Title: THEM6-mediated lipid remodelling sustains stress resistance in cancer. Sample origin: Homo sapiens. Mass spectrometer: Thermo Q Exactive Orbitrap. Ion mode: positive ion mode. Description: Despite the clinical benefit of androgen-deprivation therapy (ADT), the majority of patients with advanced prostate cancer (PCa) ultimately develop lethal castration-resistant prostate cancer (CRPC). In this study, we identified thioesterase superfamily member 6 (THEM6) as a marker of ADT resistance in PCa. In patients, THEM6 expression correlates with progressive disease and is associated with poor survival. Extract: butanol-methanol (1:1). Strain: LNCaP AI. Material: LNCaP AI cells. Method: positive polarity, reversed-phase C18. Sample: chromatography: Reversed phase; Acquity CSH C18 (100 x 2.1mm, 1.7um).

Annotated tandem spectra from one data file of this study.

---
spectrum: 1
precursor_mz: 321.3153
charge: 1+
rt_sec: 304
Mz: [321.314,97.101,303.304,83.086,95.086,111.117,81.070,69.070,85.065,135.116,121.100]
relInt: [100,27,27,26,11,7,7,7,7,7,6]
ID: Ion formula C22H41O+; adduct and structure open. Confidence 0.99.
Fragment ions: 69.070 C5H9+; 81.070 C6H9+; 83.086 C6H11+; 85.065 C5H9O+; 95.086 C7H11+; 97.101 C7H13+; 111.117 C8H15+; 121.100 C9H13+; 303.304 C22H39+; 321.314 C22H41O+ precursor

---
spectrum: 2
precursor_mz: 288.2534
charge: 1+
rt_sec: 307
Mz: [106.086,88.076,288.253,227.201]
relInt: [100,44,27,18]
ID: Level 2: Lauryl diethanolamide | C16H33NO3 | [M+H]+ | CCCCCCCCCCCC(=O)N(CCO)CCO The spectrum does not place double bonds or branches.
Fragment ions: 88.076 C4H10NO+; 106.086 C4H12NO2+; 227.201 C14H27O2+; 288.253 C16H34NO3+ precursor

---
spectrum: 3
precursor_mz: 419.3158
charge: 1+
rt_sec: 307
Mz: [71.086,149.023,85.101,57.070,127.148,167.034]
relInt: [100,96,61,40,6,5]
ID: C26H43O4+ fits the precursor and fragments; [M+H]+ of C26H42O4. Structure not assigned.
Fragment ions: 57.070 C4H9+; 71.086 C5H11+; 85.101 C6H13+; 127.148 C9H19+; 149.023 C8H5O3+; 167.034 C8H7O4+

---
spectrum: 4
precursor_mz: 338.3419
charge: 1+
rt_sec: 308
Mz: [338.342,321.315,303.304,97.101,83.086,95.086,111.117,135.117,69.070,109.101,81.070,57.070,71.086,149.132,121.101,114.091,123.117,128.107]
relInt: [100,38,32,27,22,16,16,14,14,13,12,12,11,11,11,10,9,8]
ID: FA 22:1 amide, C22H43NO, [M+H]+ (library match).
Fragment ions: 57.070 C4H9+; 69.070 C5H9+; 71.086 C5H11+; 81.070 C6H9+; 83.086 C6H11+; 95.086 C7H11+; 97.101 C7H13+; 109.101 C8H13+; 111.117 C8H15+; 114.091 C6H12NO+; 121.101 C9H13+; 123.117 C9H15+; 128.107 C7H14NO+; 135.117 C10H15+; 149.132 C11H17+; 303.304 C22H39+; 321.315 C22H41O+; 338.342 C22H44NO+ precursor

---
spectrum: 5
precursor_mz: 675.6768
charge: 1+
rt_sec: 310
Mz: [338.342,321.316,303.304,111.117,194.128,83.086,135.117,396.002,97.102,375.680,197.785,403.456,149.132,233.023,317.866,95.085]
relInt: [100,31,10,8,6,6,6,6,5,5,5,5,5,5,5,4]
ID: [2M+H]+ of FA 22:1 amide, C22H43NO. This ion alone may not settle the call. Confidence 0.90.
Fragment ions: 83.086 C6H11+; 95.085 C7H11+; 97.102 C7H13+; 111.117 C8H15+; 135.117 C10H15+; 149.132 C11H17+; 303.304 C22H39+; 321.316 C22H41O+; 338.342 C22H44NO+

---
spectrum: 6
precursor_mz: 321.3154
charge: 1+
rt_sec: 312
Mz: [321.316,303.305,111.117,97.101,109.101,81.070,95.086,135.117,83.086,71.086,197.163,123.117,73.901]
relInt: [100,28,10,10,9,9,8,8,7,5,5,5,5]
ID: Ion formula C22H41O+; adduct and structure open. Confidence 0.99.
Fragment ions: 71.086 C5H11+; 81.070 C6H9+; 83.086 C6H11+; 95.086 C7H11+; 97.101 C7H13+; 109.101 C8H13+; 111.117 C8H15+; 123.117 C9H15+; 135.117 C10H15+; 303.305 C22H39+; 321.316 C22H41O+ precursor

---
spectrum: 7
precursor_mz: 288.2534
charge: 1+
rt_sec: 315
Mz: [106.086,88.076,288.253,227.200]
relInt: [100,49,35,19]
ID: Putatively Lauryl diethanolamide (C16H33NO3, [M+H]+): CCCCCCCCCCCC(=O)N(CCO)CCO Chain, branch and double-bond positions are not determined.
Fragment ions: 88.076 C4H10NO+; 106.086 C4H12NO2+; 227.200 C14H27O2+; 288.253 C16H34NO3+ precursor

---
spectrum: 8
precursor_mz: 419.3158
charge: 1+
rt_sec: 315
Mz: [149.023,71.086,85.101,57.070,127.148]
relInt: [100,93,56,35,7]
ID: Ion C26H43O4+; neutral C26H42O4, RDBE 6; structure open.
Fragment ions: 57.070 C4H9+; 71.086 C5H11+; 85.101 C6H13+; 127.148 C9H19+; 149.023 C8H5O3+

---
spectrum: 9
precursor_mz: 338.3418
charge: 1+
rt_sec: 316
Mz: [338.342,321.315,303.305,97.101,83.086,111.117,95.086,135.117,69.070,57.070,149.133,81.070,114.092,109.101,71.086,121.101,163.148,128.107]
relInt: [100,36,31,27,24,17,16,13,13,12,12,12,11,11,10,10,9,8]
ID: Ion formula C22H44NO+; adduct and structure open. Possibly formed in the source. Confidence 1.00.
Fragment ions: 57.070 C4H9+; 69.070 C5H9+; 71.086 C5H11+; 81.070 C6H9+; 83.086 C6H11+; 95.086 C7H11+; 97.101 C7H13+; 109.101 C8H13+; 111.117 C8H15+; 114.092 C6H12NO+; 121.101 C9H13+; 128.107 C7H14NO+; 135.117 C10H15+; 149.133 C11H17+; 163.148 C12H19+; 303.305 C22H39+; 321.315 C22H41O+; 338.342 C22H44NO+ precursor

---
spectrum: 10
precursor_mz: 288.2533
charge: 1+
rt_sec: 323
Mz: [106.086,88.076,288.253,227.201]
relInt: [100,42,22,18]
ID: Lauryl diethanolamide, C16H33NO3, [M+H]+, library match (level 2). SMILES CCCCCCCCCCCC(=O)N(CCO)CCO Branching and double-bond position are not determined by this spectrum.
Fragment ions: 88.076 C4H10NO+; 106.086 C4H12NO2+; 227.201 C14H27O2+; 288.253 C16H34NO3+ precursor

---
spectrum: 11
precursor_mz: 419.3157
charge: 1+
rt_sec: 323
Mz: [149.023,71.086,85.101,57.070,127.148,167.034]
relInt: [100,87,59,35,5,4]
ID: C26H43O4+ fits the precursor and fragments; [M+H]+ of C26H42O4. Structure not assigned.
Fragment ions: 57.070 C4H9+; 71.086 C5H11+; 85.101 C6H13+; 127.148 C9H19+; 149.023 C8H5O3+; 167.034 C8H7O4+

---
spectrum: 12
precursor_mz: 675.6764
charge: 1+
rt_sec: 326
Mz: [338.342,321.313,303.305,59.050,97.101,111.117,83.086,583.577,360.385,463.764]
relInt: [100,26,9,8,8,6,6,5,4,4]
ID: Ion formula C44H87N2O2+; adduct and structure open. Confidence 0.98.
Fragment ions: 59.050 C3H7O+; 83.086 C6H11+; 97.101 C7H13+; 111.117 C8H15+; 303.305 C22H39+; 338.342 C22H44NO+
